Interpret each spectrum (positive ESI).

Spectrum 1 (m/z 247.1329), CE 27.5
67.054/16 (C5H7+ (loss of C10H12O3))
69.070/7 (C5H9+ (loss of C10H10O3))
79.054/18 (C6H7+ (loss of C9H12O3))
81.070/11 (C6H9+ (loss of C9H10O3))
91.054/18 (C7H7+ (loss of C8H12O3))
93.070/8 (C7H9+ (loss of C8H10O3))
95.086/7 (C7H11+ (loss of C8H8O3))
98.975/7
105.070/15 (C8H9+ (loss of C7H10O3))
107.085/100 (C8H11+ (loss of C7H8O3))
109.064/9 (C7H9O+ (loss of C8H10O2))
109.101/9 (C8H13+ (loss of C7H6O3))
116.986/6
131.085/8 (C10H11+ (loss of C5H8O3))
135.117/7 (C10H15+ (loss of C5H4O3))
155.085/8 (C12H11+ (loss of C3H8O3))
159.116/6 (C12H15+ (loss of C3H4O3))
183.117/17 (C14H15+ (loss of CH2O2 + H2O))
187.112/19 (C13H15O+ (loss of C2H4O2))
219.053/7
229.122/18 (C15H17O2+ (loss of H2O))
247.133/13 (precursor)
Assignment: Ion formula C15H19O3+; adduct and structure open. Estimated probability 1.00.

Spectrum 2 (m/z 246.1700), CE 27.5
55.055/5 (C4H7+ (loss of C8H17NO4))
67.054/12 (C5H7+ (loss of C7H17NO4))
69.070/14 (C5H9+ (loss of C7H15NO4))
79.054/10 (C6H7+ (loss of C6H17NO4))
81.070/15 (C6H9+ (loss of C6H15NO4))
83.049/5 (C5H7O+ (loss of C7H17NO3))
91.054/33 (C7H7+ (loss of C5H17NO4))
93.070/17 (C7H9+ (loss of C5H15NO4))
95.049/8 (C6H7O+ (loss of C6H17NO3))
105.070/33 (C8H9+ (loss of C4H15NO4))
107.085/6 (C8H11+ (loss of C4H13NO4))
109.065/18 (C7H9O+ (loss of C5H15NO3))
119.085/9 (C9H11+ (loss of C3H13NO4))
131.085/10 (C10H11+ (loss of C2H13NO4))
133.101/100 (C10H13+ (loss of C2H11NO4))
137.059/6
147.117/17 (C11H15+ (loss of CH9NO4))
151.112/29 (C10H15O+ (loss of C2H9NO3))
155.070/9
175.112/6 (C12H15O+ (loss of H9NO3))
193.122/24 (C12H17O2+ (loss of 2 H2O + NH3))
211.133/20 (C12H19O3+ (loss of H2O + NH3))
Assignment: Ion formula C12H24NO4+; adduct and structure open. Estimated probability 1.00.

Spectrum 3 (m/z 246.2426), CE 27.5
57.070/14 (C4H9+ (loss of C10H23NO2))
70.065/20
71.085/2 (C5H11+ (loss of C9H21NO2))
85.101/1 (C6H13+ (loss of C8H19NO2))
88.076/28
102.091/8
106.086/12
228.232/9 (C14H30NO+ (loss of H2O))
246.242/100 (precursor)
Assignment: Ion formula C14H32NO2+; adduct and structure open. Estimated probability 1.00.

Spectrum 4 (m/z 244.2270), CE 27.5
57.070/24 (C4H9+ (loss of C10H21NO2))
58.065/12 (C3H8N+ (loss of C11H22O2))
70.065/9 (C4H8N+ (loss of C10H22O2))
72.081/7 (C4H10N+ (loss of C10H20O2))
72.937/10
86.060/39 (C4H8NO+ (loss of C10H22O))
90.947/8
100.076/54 (C5H10NO+ (loss of C9H20O))
102.968/10
120.978/20
138.989/22
156.999/10
226.216/100 (C14H28NO+ (loss of H2O))
244.227/37 (precursor)
Assignment: Likely formula C14H29NO2 ([M+H]+, ion C14H30NO2+). Estimated probability 0.92.

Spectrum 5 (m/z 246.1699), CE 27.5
56.965/7
67.054/23 (C5H7+ (loss of C7H17NO4))
71.049/41 (C4H7O+ (loss of C8H17NO3))
79.054/19 (C6H7+ (loss of C6H17NO4))
81.070/15 (C6H9+ (loss of C6H15NO4))
91.054/64 (C7H7+ (loss of C5H17NO4))
93.070/16 (C7H9+ (loss of C5H15NO4))
95.049/11 (C6H7O+ (loss of C6H17NO3))
105.033/21 (C7H5O+ (loss of C5H19NO3))
105.070/32 (C8H9+ (loss of C4H15NO4))
107.085/11 (C8H11+ (loss of C4H13NO4))
119.085/17 (C9H11+ (loss of C3H13NO4))
131.085/13 (C10H11+ (loss of C2H13NO4))
133.065/8 (C9H9O+ (loss of C3H15NO3))
133.101/100 (C10H13+ (loss of C2H11NO4))
147.080/10 (C10H11O+ (loss of C2H13NO3))
147.117/25 (C11H15+ (loss of CH9NO4))
149.096/12 (C10H13O+ (loss of C2H11NO3))
151.112/9 (C10H15O+ (loss of C2H9NO3))
175.111/28 (C12H15O+ (loss of H9NO3))
193.122/40 (C12H17O2+ (loss of 2 H2O + NH3))
211.133/15 (C12H19O3+ (loss of H2O + NH3))
Assignment: Ion formula C12H24NO4+; adduct and structure open. Estimated probability 1.00.

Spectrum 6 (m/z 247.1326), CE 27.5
55.055/18 (C4H7+ (loss of C11H12O3))
67.054/86 (C5H7+ (loss of C10H12O3))
79.054/84 (C6H7+ (loss of C9H12O3))
81.070/52 (C6H9+ (loss of C9H10O3))
91.054/85 (C7H7+ (loss of C8H12O3))
93.070/23 (C7H9+ (loss of C8H10O3))
95.085/99 (C7H11+ (loss of C8H8O3))
105.034/19 (C7H5O+ (loss of C8H14O2))
105.070/39 (C8H9+ (loss of C7H10O3))
107.085/100 (C8H11+ (loss of C7H8O3))
109.101/24 (C8H13+ (loss of C7H6O3))
117.070/44 (C9H9+ (loss of C6H10O3))
119.085/23 (C9H11+ (loss of C6H8O3))
129.070/17 (C10H9+ (loss of C5H10O3))
131.085/54 (C10H11+ (loss of C5H8O3))
145.101/18 (C11H13+ (loss of C4H6O3))
147.117/18 (C11H15+ (loss of C4H4O3))
183.117/18 (C14H15+ (loss of CH2O2 + H2O))
187.111/27 (C13H15O+ (loss of C2H4O2))
201.127/18 (C14H17O+ (loss of CH2O2))
229.144/18
247.131/33 (precursor)
Assignment: Ion formula C15H19O3+; adduct and structure open. Estimated probability 1.00.

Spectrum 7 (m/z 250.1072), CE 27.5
91.054/11 (C7H7+ (loss of C6H9NO4))
119.049/38 (C8H7O+ (loss of C5H9NO3))
147.044/100 (C9H7O2+ (loss of C4H9NO2))
Assignment: Ion formula C13H16NO4+; adduct and structure open. Likely class: Cinnamic acids and derivatives. Estimated probability 0.99.

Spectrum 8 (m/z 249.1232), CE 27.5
55.055/4 (C4H7+ (loss of C9H10N2O3))
70.065/4 (C4H8N+ (loss of C9H9NO3))
72.081/43 (C4H10N+ (loss of C9H7NO3))
77.038/9 (C6H5+ (loss of C7H12N2O3))
105.033/22 (C7H5O+ (loss of C6H12N2O2))
123.044/6 (C7H7O2+ (loss of C6H10N2O))
133.028/100 (C8H5O2+ (loss of C5H12N2O))
134.060/21 (C8H8NO+ (loss of C5H9NO2))
146.060/6 (C9H8NO+ (loss of C4H9NO2))
150.055/4 (C8H8NO2+ (loss of C5H9NO))
162.055/9 (C9H8NO2+ (loss of C4H9NO))
204.102/48 (C12H14NO2+ (loss of CH3NO))
221.128/13 (C12H17N2O2+ (loss of CO))
232.097/8 (C13H14NO3+ (loss of NH3))
249.123/17 (precursor)
Assignment: Ion formula C13H17N2O3+; adduct and structure open. Estimated probability 0.98.
Ranked candidates for C13H16N2O3 [M+H]+: NCCCCNC(=O)C=CC1=CC(=O)C(=O)C=C1 (in silico) 17%; something else 83%

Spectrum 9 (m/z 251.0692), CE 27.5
56.050/4 (C3H6N+ (loss of C5H9NO5S))
58.995/5 (C2H3S+ (loss of C6H12N2O5))
76.021/14 (C2H6NS+ (loss of C6H9NO5))
84.044/100 (C4H6NO+ (loss of C4H9NO4S))
86.990/5 (C3H3OS+ (loss of C5H12N2O4))
105.000/8 (C3H5O2S+ (loss of C5H10N2O3))
122.027/22 (C3H8NO2S+ (loss of C5H7NO3))
130.050/21 (C5H8NO3+ (loss of C3H7NO2S))
142.032/10 (C6H8NOS+ (loss of C2H7NO4))
188.037/5
234.042/4
251.069/8 (precursor)
Assignment: Neutral formula C8H14N2O5S ([M+H]+); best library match gamma-Glutamylcysteine, SMILES NC(CCC(O)=NC(CS)C(=O)O)C(=O)O. (Organic acids and derivatives / Carboxylic acids and derivatives).

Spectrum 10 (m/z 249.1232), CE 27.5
85.076/11 (C4H9N2+ (loss of C9H8O3))
86.060/12 (C4H8NO+ (loss of C9H9NO2))
91.054/10 (C7H7+ (loss of C6H10N2O3))
103.086/6 (C4H11N2O+ (loss of C9H6O2))
119.049/30 (C8H7O+ (loss of C5H10N2O2))
147.044/100 (C9H7O2+ (loss of C4H10N2O))
Assignment: Likely formula C13H16N2O3 ([M+H]+, ion C13H17N2O3+). Likely class: Cinnamic acids and derivatives. Estimated probability 0.98.
Ranked candidates for C13H16N2O3 [M+H]+: NC(=O)CCCNC(=O)C=Cc1ccc(O)cc1 (in silico) 19%; N-(2-acetamidoethyl)-3-(4-hydroxyphenyl)prop-2-enamide, CC(=O)NCCNC(=O)C=Cc1ccc(O)cc1 13%; something else 68%

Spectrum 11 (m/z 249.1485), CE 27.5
55.055/7 (C4H7+ (loss of C11H14O3))
67.054/10 (C5H7+ (loss of C10H14O3))
79.054/12 (C6H7+ (loss of C9H14O3))
81.070/6 (C6H9+ (loss of C9H12O3))
91.054/30 (C7H7+ (loss of C8H14O3))
93.070/6 (C7H9+ (loss of C8H12O3))
105.070/17 (C8H9+ (loss of C7H12O3))
107.085/4 (C8H11+ (loss of C7H10O3))
109.101/5 (C8H13+ (loss of C7H8O3))
116.062/5
117.070/9 (C9H9+ (loss of C6H12O3))
119.085/8 (C9H11+ (loss of C6H10O3))
129.070/8 (C10H9+ (loss of C5H12O3))
131.085/33 (C10H11+ (loss of C5H10O3))
133.101/5 (C10H13+ (loss of C5H8O3))
135.044/4 (C8H7O2+ (loss of C7H14O))
143.086/5 (C11H11+ (loss of C4H10O3))
145.101/5 (C11H13+ (loss of C4H8O3))
159.080/26 (C11H11O+ (loss of C4H10O2))
177.091/84 (C11H13O2+ (loss of C4H8O))
231.137/16 (C15H19O2+ (loss of H2O))
249.148/100 (precursor)
Assignment: Likely formula C15H20O3 ([M+H]+, ion C15H21O3+). Estimated probability 0.85.

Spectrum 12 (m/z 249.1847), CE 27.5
57.070/87 (C4H9+ (loss of C12H16O2))
137.060/28 (C8H9O2+ (loss of C8H16))
193.122/85 (C12H17O2+ (loss of C4H8))
249.184/100 (precursor)
Assignment: Ion formula C16H25O2+; adduct and structure open. Estimated probability 1.00.

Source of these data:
Organism listed for the study: Zea mays
Mass spectrometer: Q Exactive
Title: Reference metabolome of Zea mays, several tissues, redundant spectra removed
